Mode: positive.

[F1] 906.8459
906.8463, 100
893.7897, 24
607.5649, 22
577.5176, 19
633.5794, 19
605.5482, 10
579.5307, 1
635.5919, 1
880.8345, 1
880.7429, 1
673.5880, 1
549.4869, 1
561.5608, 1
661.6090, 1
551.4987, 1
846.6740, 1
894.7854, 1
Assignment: [M+NH4]+ of TG 54:1, C57H108O6 (rule-based lipid annotation). Sum composition; the individual chains are not resolved. Retention 668 s.
Annotated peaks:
906.8463 precursor
880.8345 C55H110NO6+ (loss of C2H2)
635.5919 C41H79O4+
633.5794 C41H77O4+
607.5649 C39H75O4+
605.5482 C39H73O4+
579.5307 C37H71O4+
577.5176 C37H69O4+

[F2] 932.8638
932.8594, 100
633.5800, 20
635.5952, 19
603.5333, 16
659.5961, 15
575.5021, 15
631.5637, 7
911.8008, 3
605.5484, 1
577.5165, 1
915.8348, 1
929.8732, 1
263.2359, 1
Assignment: Level 3: TG 56:2 | C59H110O6 | [M+NH4]+. Only the total of carbons and double bonds is known. Retention 669 s.
Annotated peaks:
932.8594 precursor
915.8348 C59H111O6+ (loss of NH3)
659.5961 C43H79O4+
635.5952 C41H79O4+
633.5800 C41H77O4+
631.5637 C41H75O4+
605.5484 C39H73O4+
603.5333 C39H71O4+
577.5165 C37H69O4+
575.5021 C37H67O4+

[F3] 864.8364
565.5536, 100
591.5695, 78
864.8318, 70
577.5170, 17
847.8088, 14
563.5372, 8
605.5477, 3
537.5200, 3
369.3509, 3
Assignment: Best ion formula, uncertain: C55H110NO5+. Retention 673 s.
Annotated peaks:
864.8318 precursor
847.8088 C55H107O5+ (loss of NH3)
591.5695 C39H75O3+
565.5536 C37H73O3+
563.5372 C37H71O3+

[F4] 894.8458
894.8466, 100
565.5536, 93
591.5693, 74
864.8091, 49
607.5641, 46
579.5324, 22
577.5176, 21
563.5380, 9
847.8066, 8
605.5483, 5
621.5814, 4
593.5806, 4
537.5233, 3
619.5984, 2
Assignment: triacylglycerol; TG 53:0; C56H108O6; [M+NH4]+. Only the total of carbons and double bonds is known. Retention 674 s.
Annotated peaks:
894.8466 precursor
847.8066 C55H107O5+ (loss of CH5NO)
621.5814 C40H77O4+
607.5641 C39H75O4+
591.5693 C39H75O3+
579.5324 C37H71O4+
565.5536 C37H73O3+
563.5380 C37H71O3+

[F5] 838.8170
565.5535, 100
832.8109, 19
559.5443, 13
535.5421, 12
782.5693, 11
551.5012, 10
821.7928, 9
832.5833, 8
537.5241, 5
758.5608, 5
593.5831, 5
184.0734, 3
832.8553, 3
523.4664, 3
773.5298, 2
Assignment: Best ion formula, uncertain: C53H108NO5+. Retention 677 s.
Annotated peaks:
821.7928 C53H105O5+ (loss of NH3)
593.5831 C39H77O3+
565.5535 C37H73O3+
537.5241 C35H69O3+
535.5421 C36H71O2+

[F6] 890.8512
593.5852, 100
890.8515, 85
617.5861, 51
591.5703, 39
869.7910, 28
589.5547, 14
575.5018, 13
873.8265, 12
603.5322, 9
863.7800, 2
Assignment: Best ion formula, uncertain: C57H112NO5+. Retention 677 s.
Annotated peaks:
890.8515 precursor
873.8265 C57H109O5+ (loss of NH3)
617.5861 C41H77O3+
593.5852 C39H77O3+
591.5703 C39H75O3+
589.5547 C39H73O3+

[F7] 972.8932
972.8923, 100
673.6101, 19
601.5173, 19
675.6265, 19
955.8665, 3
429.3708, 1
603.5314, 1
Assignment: Lipid: TG 59:3 (C62H114O6, [M+NH4]+). Retention 680 s.
Annotated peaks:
972.8923 precursor
955.8665 C62H115O6+ (loss of NH3)
675.6265 C44H83O4+
673.6101 C44H81O4+
601.5173 C39H69O4+
429.3708 C29H49O2+

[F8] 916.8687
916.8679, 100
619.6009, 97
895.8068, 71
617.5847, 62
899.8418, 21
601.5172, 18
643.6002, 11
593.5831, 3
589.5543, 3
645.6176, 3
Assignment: Best ion formula, uncertain: C59H114NO5+. Retention 682 s.
Annotated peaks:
916.8679 precursor
899.8418 C59H111O5+ (loss of NH3)
643.6002 C43H79O3+
619.6009 C41H79O3+
617.5847 C41H77O3+

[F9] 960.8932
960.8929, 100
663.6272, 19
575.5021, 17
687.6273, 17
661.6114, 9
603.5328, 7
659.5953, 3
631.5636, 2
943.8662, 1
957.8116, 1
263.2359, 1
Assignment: [M+NH4]+ of TG 58:2, C61H114O6 (rule-based lipid annotation). Retention 685 s.
Annotated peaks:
960.8929 precursor
687.6273 C45H83O4+
663.6272 C43H83O4+
661.6114 C43H81O4+
659.5953 C43H79O4+
631.5636 C41H75O4+
603.5328 C39H71O4+
575.5021 C37H67O4+

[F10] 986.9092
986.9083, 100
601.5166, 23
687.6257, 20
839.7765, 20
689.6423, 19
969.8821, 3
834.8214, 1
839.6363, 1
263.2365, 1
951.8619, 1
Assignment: Lipid: TG 60:3 (C63H116O6, [M+NH4]+). Retention 690 s.
Annotated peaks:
986.9083 precursor
969.8821 C63H117O6+ (loss of NH3)
834.8214 C54H108NO4+
689.6423 C45H85O4+
687.6257 C45H83O4+
601.5166 C39H69O4+

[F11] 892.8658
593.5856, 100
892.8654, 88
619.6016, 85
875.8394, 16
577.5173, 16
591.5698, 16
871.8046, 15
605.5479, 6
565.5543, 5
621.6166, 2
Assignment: Best ion formula, uncertain: C57H114NO5+. Retention 692 s.
Annotated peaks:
892.8654 precursor
875.8394 C57H111O5+ (loss of NH3)
619.6016 C41H79O3+
593.5856 C39H77O3+
591.5698 C39H75O3+
565.5543 C37H73O3+

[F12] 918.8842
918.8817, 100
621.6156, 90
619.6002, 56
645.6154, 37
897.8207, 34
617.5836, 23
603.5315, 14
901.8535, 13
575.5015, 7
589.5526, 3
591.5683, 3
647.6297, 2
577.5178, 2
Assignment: Best ion formula, uncertain: C59H116NO5+. Retention 695 s.
Annotated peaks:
918.8817 precursor
901.8535 C59H113O5+ (loss of NH3)
645.6154 C43H81O3+
621.6156 C41H81O3+
619.6002 C41H79O3+
617.5836 C41H77O3+

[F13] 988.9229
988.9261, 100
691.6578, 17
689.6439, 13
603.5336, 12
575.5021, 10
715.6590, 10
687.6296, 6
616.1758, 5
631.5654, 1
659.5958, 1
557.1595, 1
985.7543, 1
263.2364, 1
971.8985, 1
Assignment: [M+NH4]+ of TG 60:2, C63H118O6 (rule-based lipid annotation). Retention 705 s.
Annotated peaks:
988.9261 precursor
715.6590 C47H87O4+
691.6578 C45H87O4+
689.6439 C45H85O4+
687.6296 C45H83O4+
659.5958 C43H79O4+
631.5654 C41H75O4+
603.5336 C39H71O4+
575.5021 C37H67O4+

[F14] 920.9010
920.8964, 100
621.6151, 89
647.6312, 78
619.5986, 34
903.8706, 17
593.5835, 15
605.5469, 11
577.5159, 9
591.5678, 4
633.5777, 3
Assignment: Best ion formula, uncertain: C59H118NO5+. Retention 711 s.
Annotated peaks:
920.8964 precursor
903.8706 C59H115O5+ (loss of NH3)
647.6312 C43H83O3+
621.6151 C41H81O3+
619.5986 C41H79O3+
593.5835 C39H77O3+
591.5678 C39H75O3+

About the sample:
Organism or sample type: Mus musculus
Treatment: maternal control diet plus BPA
Material: plasma
Time: 10 months
Study: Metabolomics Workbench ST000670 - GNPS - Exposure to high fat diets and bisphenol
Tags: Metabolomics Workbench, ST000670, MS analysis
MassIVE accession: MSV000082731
